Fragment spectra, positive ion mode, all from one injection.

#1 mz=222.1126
Strong (over 33%): 58.066 [C3H8N+], 119.049 [C8H7O+], 178.123 [C11H16NO+ (loss of CO2)], 222.113 [precursor]
Medium (8 to 33%): 59.073, 91.054 [C7H7+], 93.070 [C7H9+], 121.065 [C8H9O+], 135.044 [C8H7O2+ (loss of C4H9NO)], 141.959, 155.975, 163.039 [C9H7O3+ (loss of C3H9N)], 165.055 [C9H9O3+ (loss of C3H7N)], 200.973
-> Ion formula C12H16NO3+; adduct and structure open. Confidence 1.00. Observed at 1.9 min.

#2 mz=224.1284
Strong (over 33%): 93.070 [C7H9+], 165.055 [C9H9O3+ (loss of C3H9N)], 224.128 [precursor]
Medium (8 to 33%): 58.066 [C3H8N+], 79.054 [C6H7+], 113.964, 121.065 [C8H9O+], 141.959, 155.975
Weak (up to 8%): 60.081 [C3H10N+], 91.054 [C7H7+], 159.969, 177.957, 200.973
-> Ion formula C12H18NO3+; adduct and structure open. Confidence 1.00. Observed at 3.7 min.

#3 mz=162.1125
Strong (over 33%): 162.112 [precursor]
Medium (8 to 33%): 60.081 [C3H10N+], 84.960, 85.028 [C4H5O2+ (loss of C3H11NO)], 103.039 [C4H7O3+ (loss of C3H9N)], 116.966, 117.055 [C5H9O3+ (loss of C2H7N)], 139.983
Weak (up to 8%): 69.034 [C4H5O+ (loss of C3H11NO2)], 99.044 [C5H7O2+ (loss of C2H9NO)], 102.091 [C5H12NO+ (loss of C2H4O2)], 117.980, 139.030, 140.030
-> Ion formula C7H16NO3+; adduct and structure open. Confidence 1.00. Observed at 0.6 min.

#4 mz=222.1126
Strong (over 33%): 58.066 [C3H8N+], 119.049 [C8H7O+], 178.123 [C11H16NO+ (loss of CO2)], 222.113 [precursor]
Medium (8 to 33%): 91.054 [C7H7+], 93.070 [C7H9+], 121.065 [C8H9O+], 135.044 [C8H7O2+ (loss of C4H9NO)], 155.975, 163.039 [C9H7O3+ (loss of C3H9N)], 165.055 [C9H9O3+ (loss of C3H7N)], 179.126, 200.973
Weak (up to 8%): 141.959
-> Ion formula C12H16NO3+; adduct and structure open. Confidence 1.00. Observed at 3.2 min.

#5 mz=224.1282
Strong (over 33%): 93.070 [C7H9+], 165.055 [C9H9O3+ (loss of C3H9N)], 224.128 [precursor]
Medium (8 to 33%): 58.066 [C3H8N+], 60.081 [C3H10N+], 79.054 [C6H7+], 113.964, 121.065 [C8H9O+], 141.959, 155.975, 200.973
Weak (up to 8%): 91.054 [C7H7+], 159.969, 177.956
-> Ion formula C12H18NO3+; adduct and structure open. Confidence 1.00. Observed at 3.6 min.

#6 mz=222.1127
Strong (over 33%): 58.066 [C3H8N+], 119.049 [C8H7O+], 178.123 [C11H16NO+ (loss of CO2)], 222.112 [precursor]
Medium (8 to 33%): 79.054 [C6H7+], 91.054 [C7H7+], 93.070 [C7H9+], 113.964, 121.065 [C8H9O+], 135.044 [C8H7O2+ (loss of C4H9NO)], 141.959, 163.039 [C9H7O3+ (loss of C3H9N)], 165.055 [C9H9O3+ (loss of C3H7N)], 200.973
-> Ion formula C12H16NO3+; adduct and structure open. Confidence 1.00. Observed at 3.6 min.

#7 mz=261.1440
Strong (over 33%): 86.097 [C5H12N+], 132.102 [C6H14NO2+]
Medium (8 to 33%): 84.045 [C4H6NO+], 130.050 [C5H8NO3+], 198.113 [C10H16NO3+ (loss of CH5NO2)], 244.118 [C11H18NO5+ (loss of NH3)], 261.145 [precursor]
Weak (up to 8%): 80.948, 133.106, 150.963, 170.118 [C9H16NO2+ (loss of C2H5NO3)], 176.092, 191.041, 231.928
-> gamma-Glutamylleucine, C11H20N2O5, [M+H]+, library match (level 2). SMILES CC(C)CC(N=C(O)CCC(N)C(=O)O)C(=O)O Regioisomers cannot be ruled out by MS2. (Organic acids and derivatives > Carboxylic acids and derivatives). Observed at 0.9 min.

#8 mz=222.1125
Strong (over 33%): 58.066 [C3H8N+], 119.049 [C8H7O+], 120.081 [C8H10N+], 178.123 [C11H16NO+ (loss of CO2)], 222.112 [precursor]
Medium (8 to 33%): 91.054 [C7H7+], 93.070 [C7H9+], 121.065 [C8H9O+], 135.044 [C8H7O2+ (loss of C4H9NO)], 155.975, 163.039 [C9H7O3+ (loss of C3H9N)], 165.055 [C9H9O3+ (loss of C3H7N)], 177.957, 200.973
-> Ion formula C12H16NO3+; adduct and structure open. Confidence 1.00. Observed at 0.6 min.

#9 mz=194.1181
Strong (over 33%): 135.044 [C8H7O2+ (loss of C3H9N)], 194.118 [precursor]
Medium (8 to 33%): 58.066 [C3H8N+], 170.973
Weak (up to 8%): 83.930, 89.060, 107.049 [C7H7O+ (loss of C4H9NO)], 126.973, 131.951, 135.081 [C9H11O+ (loss of C2H5NO)], 136.048, 149.060 [C9H9O2+ (loss of C2H7N)], 149.962
-> Ion formula C11H16NO2+; adduct and structure open. Confidence 0.99. Observed at 1.9 min.
Ranked candidates for C11H16NO2 [M]+: (4-carboxyphenyl)methyl-trimethylazanium, C[N+](C)(C)Cc1ccc(C(=O)O)cc1 (0.15); C[N+](C)(C)CC(=O)c1ccc(O)cc1 (in silico) (0.07); not listed (0.78)

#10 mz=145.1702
Strong (over 33%): 100.112 [C6H14N+ (loss of C2H7N)]
Medium (8 to 33%): 84.960, 101.116, 121.966, 122.019, 123.965
Weak (up to 8%): 62.929, 71.049, 72.081 [C4H10N+ (loss of C4H11N)], 100.076, 103.956, 127.112
-> Ion C8H21N2+, likely [M+H]+ of C8H20N2; structure open. Likely class: Organonitrogen compounds. Confidence 0.92. Observed at 2.4 min.
Ranked candidates for C8H20N2 [M+H]+: N,N'-diethylbutane-1,4-diamine, CCNCCCCNCC (0.32); not listed (0.68)

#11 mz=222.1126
Strong (over 33%): 58.066 [C3H8N+], 119.049 [C8H7O+], 178.123 [C11H16NO+ (loss of CO2)], 222.113 [precursor]
Medium (8 to 33%): 91.054 [C7H7+], 93.070 [C7H9+], 113.964, 121.065 [C8H9O+], 135.044 [C8H7O2+ (loss of C4H9NO)], 155.975, 163.039 [C9H7O3+ (loss of C3H9N)], 165.055 [C9H9O3+ (loss of C3H7N)], 177.957, 200.973
-> Ion formula C12H16NO3+; adduct and structure open. Confidence 1.00. Observed at 2.5 min.

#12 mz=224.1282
Strong (over 33%): 165.055 [C9H9O3+ (loss of C3H9N)], 224.128 [precursor]
Medium (8 to 33%): 58.066 [C3H8N+], 87.044 [C4H7O2+], 93.070 [C7H9+], 103.039 [C4H7O3+], 104.992, 120.081 [C8H10N+], 121.065 [C8H9O+], 155.975, 156.982, 163.097, 177.956, 200.973
-> Ion formula C12H18NO3+; adduct and structure open. Confidence 0.92. Observed at 0.6 min.

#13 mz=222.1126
Strong (over 33%): 58.066 [C3H8N+], 119.049 [C8H7O+], 178.123 [C11H16NO+ (loss of CO2)], 222.113 [precursor]
Medium (8 to 33%): 91.054 [C7H7+], 93.070 [C7H9+], 113.964, 121.065 [C8H9O+], 135.044 [C8H7O2+ (loss of C4H9NO)], 141.959, 155.975, 163.039 [C9H7O3+ (loss of C3H9N)], 165.055 [C9H9O3+ (loss of C3H7N)], 177.957
-> Ion formula C12H16NO3+; adduct and structure open. Confidence 1.00. Observed at 3.0 min.

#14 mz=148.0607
Strong (over 33%): 84.045 [C4H6NO+ (loss of CH2O2 + H2O)], 130.050 [C5H8NO3+ (loss of H2O)]
Medium (8 to 33%): 84.081, 102.055 [C4H8NO2+ (loss of CH2O2)], 130.087, 130.967
Weak (up to 8%): 85.048, 88.953, 102.091, 107.950, 125.961, 148.061 [precursor]
-> [M+H]+ of C5H9NO4: glutamic acid, NC(CCC(=O)O)C(=O)O. Likely class: Carboxylic acids and derivatives. Confidence 0.90. Observed at 0.8 min.
Ranked candidates for C5H9NO4 [M+H]+: glutamic acid, NC(CCC(=O)O)C(=O)O (0.90); not listed (0.10)

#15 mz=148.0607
Strong (over 33%): 84.045 [C4H6NO+ (loss of CH2O2 + H2O)], 130.050 [C5H8NO3+ (loss of H2O)]
Medium (8 to 33%): 84.081, 102.055 [C4H8NO2+ (loss of CH2O2)], 130.087
Weak (up to 8%): 85.048, 107.950, 130.967, 148.061 [precursor]
-> [M+H]+ of C5H9NO4: glutamic acid, NC(CCC(=O)O)C(=O)O. Likely class: Carboxylic acids and derivatives. Confidence 0.91. Observed at 0.6 min.
Ranked candidates for C5H9NO4 [M+H]+: glutamic acid, NC(CCC(=O)O)C(=O)O (0.91); not listed (0.09)

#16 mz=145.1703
Strong (over 33%): 100.112 [C6H14N+ (loss of C2H7N)], 121.966
Medium (8 to 33%): 101.116, 103.956, 122.019, 123.965
Weak (up to 8%): 58.066 [C3H8N+ (loss of C5H13N)], 62.930, 84.960
-> Ion C8H21N2+, likely [M+H]+ of C8H20N2; structure open. Likely class: Organonitrogen compounds. Confidence 0.92. Observed at 3.2 min.
Ranked candidates for C8H20N2 [M+H]+: N,N'-diethylbutane-1,4-diamine, CCNCCCCNCC (0.32); not listed (0.68)

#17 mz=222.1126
Strong (over 33%): 58.066 [C3H8N+], 119.049 [C8H7O+], 178.123 [C11H16NO+ (loss of CO2)], 222.112 [precursor]
Medium (8 to 33%): 91.054 [C7H7+], 93.070 [C7H9+], 121.065 [C8H9O+], 135.044 [C8H7O2+ (loss of C4H9NO)], 141.959, 155.975, 163.039 [C9H7O3+ (loss of C3H9N)], 165.055 [C9H9O3+ (loss of C3H7N)], 177.957, 200.973
-> Ion formula C12H16NO3+; adduct and structure open. Confidence 1.00. Observed at 2.3 min.

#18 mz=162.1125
Strong (over 33%): 162.112 [precursor]
Medium (8 to 33%): 60.081 [C3H10N+], 103.039 [C4H7O3+ (loss of C3H9N)]
Weak (up to 8%): 85.028 [C4H5O2+ (loss of C3H11NO)], 102.091 [C5H12NO+ (loss of C2H4O2)]
-> Ion formula C7H16NO3+; adduct and structure open. Confidence 1.00. Observed at 0.2 min.

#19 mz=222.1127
Strong (over 33%): 58.066 [C3H8N+], 119.049 [C8H7O+], 120.081 [C8H10N+], 165.055 [C9H9O3+ (loss of C3H7N)], 178.123 [C11H16NO+ (loss of CO2)], 222.113 [precursor]
Medium (8 to 33%): 91.054 [C7H7+], 93.070 [C7H9+], 121.065 [C8H9O+], 135.044 [C8H7O2+ (loss of C4H9NO)], 155.975, 163.039 [C9H7O3+ (loss of C3H9N)], 166.086 [C9H12NO2+ (loss of C3H4O)], 200.973
-> Ion formula C12H16NO3+; adduct and structure open. Confidence 1.00. Observed at 0.9 min.

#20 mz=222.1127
Strong (over 33%): 58.066 [C3H8N+], 87.044 [C4H7O2+], 119.049 [C8H7O+], 165.055 [C9H9O3+ (loss of C3H7N)], 178.123 [C11H16NO+ (loss of CO2)], 222.113 [precursor]
Medium (8 to 33%): 91.054 [C7H7+], 93.070 [C7H9+], 113.964, 121.065 [C8H9O+], 135.044 [C8H7O2+ (loss of C4H9NO)], 141.959, 149.060 [C9H9O2+ (loss of C3H7NO)], 163.039 [C9H7O3+ (loss of C3H9N)]
-> Ion formula C12H16NO3+; adduct and structure open. Confidence 1.00. Observed at 3.8 min.

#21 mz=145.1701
Strong (over 33%): 100.112 [C6H14N+ (loss of C2H7N)]
Medium (8 to 33%): 84.960, 101.115, 103.956, 121.966, 122.019, 123.965
Weak (up to 8%): 58.066 [C3H8N+ (loss of C5H13N)], 72.081 [C4H10N+ (loss of C4H11N)], 91.890, 118.968, 127.112, 145.170 [precursor]
-> Ion C8H21N2+, likely [M+H]+ of C8H20N2; structure open. Likely class: Organonitrogen compounds. Confidence 0.92. Observed at 2.6 min.
Ranked candidates for C8H20N2 [M+H]+: N,N'-diethylbutane-1,4-diamine, CCNCCCCNCC (0.32); not listed (0.68)

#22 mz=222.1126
Strong (over 33%): 58.066 [C3H8N+], 119.049 [C8H7O+], 178.123 [C11H16NO+ (loss of CO2)], 222.113 [precursor]
Medium (8 to 33%): 91.054 [C7H7+], 93.070 [C7H9+], 113.964, 121.065 [C8H9O+], 135.044 [C8H7O2+ (loss of C4H9NO)], 155.975, 163.039 [C9H7O3+ (loss of C3H9N)], 165.055 [C9H9O3+ (loss of C3H7N)], 200.973
Weak (up to 8%): 59.073
-> Ion formula C12H16NO3+; adduct and structure open. Confidence 1.00. Observed at 2.9 min.

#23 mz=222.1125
Strong (over 33%): 58.066 [C3H8N+], 119.049 [C8H7O+], 178.123 [C11H16NO+ (loss of CO2)], 222.113 [precursor]
Medium (8 to 33%): 91.054 [C7H7+], 93.070 [C7H9+], 113.964, 121.065 [C8H9O+], 135.045 [C8H7O2+ (loss of C4H9NO)], 141.959, 155.975, 163.039 [C9H7O3+ (loss of C3H9N)], 165.055 [C9H9O3+ (loss of C3H7N)], 177.956
-> Ion formula C12H16NO3+; adduct and structure open. Confidence 1.00. Observed at 3.4 min.

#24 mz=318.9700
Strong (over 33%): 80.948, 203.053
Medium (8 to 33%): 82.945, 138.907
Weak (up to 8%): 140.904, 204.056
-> Unknown. Observed at 0.3 min.

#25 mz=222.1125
Strong (over 33%): 58.066 [C3H8N+], 119.049 [C8H7O+], 178.123 [C11H16NO+ (loss of CO2)], 222.113 [precursor]
Medium (8 to 33%): 91.054 [C7H7+], 93.070 [C7H9+], 113.964, 121.065 [C8H9O+], 135.045 [C8H7O2+ (loss of C4H9NO)], 155.975, 163.039 [C9H7O3+ (loss of C3H9N)], 165.055 [C9H9O3+ (loss of C3H7N)], 177.957, 200.973
-> Ion formula C12H16NO3+; adduct and structure open. Confidence 1.00. Observed at 2.7 min.

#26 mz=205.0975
Strong (over 33%): 146.060 [C9H8NO+ (loss of C2H5NO)], 188.071 [C11H10NO2+ (loss of NH3)]
Medium (8 to 33%): 144.081 [C10H10N+ (loss of CH3NO2)], 189.074
Weak (up to 8%): 118.065 [C8H8N+ (loss of C3H5NO2)], 132.081 [C9H10N+ (loss of C2H3NO2)], 147.064, 159.092 [C10H11N2+ (loss of CH2O2)]
-> [M+H]+ of Tryptophan (C11H12N2O2); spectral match. NC(Cc1c[nH]c2ccccc12)C(=O)O Could also be O=C(O)CNCc1c[nH]c2ccccc12. Class: Organoheterocyclic compounds / Indoles and derivatives. Observed at 1.2 min.

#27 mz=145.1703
Strong (over 33%): 100.112 [C6H14N+ (loss of C2H7N)], 121.966
Medium (8 to 33%): 103.956, 122.019, 123.965
Weak (up to 8%): 62.929, 72.081 [C4H10N+ (loss of C4H11N)], 84.960, 101.116
-> Ion C8H21N2+, likely [M+H]+ of C8H20N2; structure open. Likely class: Organonitrogen compounds. Confidence 0.91. Observed at 3.0 min.
Ranked candidates for C8H20N2 [M+H]+: N,N'-diethylbutane-1,4-diamine, CCNCCCCNCC (0.32); not listed (0.68)

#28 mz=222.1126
Strong (over 33%): 58.066 [C3H8N+], 119.049 [C8H7O+], 178.123 [C11H16NO+ (loss of CO2)], 222.112 [precursor]
Medium (8 to 33%): 91.054 [C7H7+], 93.070 [C7H9+], 113.964, 121.065 [C8H9O+], 141.959, 155.975, 163.039 [C9H7O3+ (loss of C3H9N)], 165.055 [C9H9O3+ (loss of C3H7N)], 177.957, 200.973
-> Ion formula C12H16NO3+; adduct and structure open. Confidence 1.00. Observed at 1.1 min.

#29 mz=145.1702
Strong (over 33%): 100.112 [C6H14N+ (loss of C2H7N)], 121.966
Medium (8 to 33%): 62.929, 103.956, 122.019, 123.965
Weak (up to 8%): 72.081 [C4H10N+ (loss of C4H11N)], 84.960, 101.116, 105.954
-> Ion C8H21N2+, likely [M+H]+ of C8H20N2; structure open. Likely class: Organonitrogen compounds. Confidence 0.92. Observed at 3.5 min.
Ranked candidates for C8H20N2 [M+H]+: N,N'-diethylbutane-1,4-diamine, CCNCCCCNCC (0.32); not listed (0.68)

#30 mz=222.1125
Strong (over 33%): 58.066 [C3H8N+], 119.049 [C8H7O+], 165.055 [C9H9O3+ (loss of C3H7N)], 178.123 [C11H16NO+ (loss of CO2)], 222.113 [precursor]
Medium (8 to 33%): 91.054 [C7H7+], 93.070 [C7H9+], 121.065 [C8H9O+], 135.044 [C8H7O2+ (loss of C4H9NO)], 137.965, 155.975, 163.039 [C9H7O3+ (loss of C3H9N)], 177.957, 200.973
-> Ion formula C12H16NO3+; adduct and structure open. Confidence 1.00. Observed at 1.6 min.

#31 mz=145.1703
Strong (over 33%): 100.112 [C6H14N+ (loss of C2H7N)]
Medium (8 to 33%): 84.960, 101.115, 121.966, 122.019, 123.965
Weak (up to 8%): 72.081 [C4H10N+ (loss of C4H11N)], 100.076, 103.956
-> Ion C8H21N2+, likely [M+H]+ of C8H20N2; structure open. Likely class: Organonitrogen compounds. Confidence 0.92. Observed at 2.8 min.
Ranked candidates for C8H20N2 [M+H]+: N,N'-diethylbutane-1,4-diamine, CCNCCCCNCC (0.32); not listed (0.68)

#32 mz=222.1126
Strong (over 33%): 58.066 [C3H8N+], 119.049 [C8H7O+], 178.123 [C11H16NO+ (loss of CO2)], 222.113 [precursor]
Medium (8 to 33%): 60.081 [C3H10N+], 91.054 [C7H7+], 93.070 [C7H9+], 121.065 [C8H9O+], 135.044 [C8H7O2+ (loss of C4H9NO)], 155.975, 163.039 [C9H7O3+ (loss of C3H9N)], 165.055 [C9H9O3+ (loss of C3H7N)], 179.126, 200.973
-> Ion formula C12H16NO3+; adduct and structure open. Confidence 1.00. Observed at 1.8 min.

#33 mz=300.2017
Strong (over 33%): 89.060 [C4H9O2+], 133.086 [C6H13O3+], 283.175 [C12H27O7+ (loss of NH3)]
Medium (8 to 33%): 177.112
Weak (up to 8%): 90.063, 97.978, 134.089, 146.945, 154.913, 204.924, 284.179
-> [M+NH4]+ of C12H26O7: Hexaethylene glycol, OCCOCCOCCOCCOCCOCCO. Likely class: Organooxygen compounds. Confidence 0.92. Observed at 1.7 min.
Ranked candidates for C12H26O7 [M+NH4]+: Hexaethylene glycol, OCCOCCOCCOCCOCCOCCO (0.92); not listed (0.08)
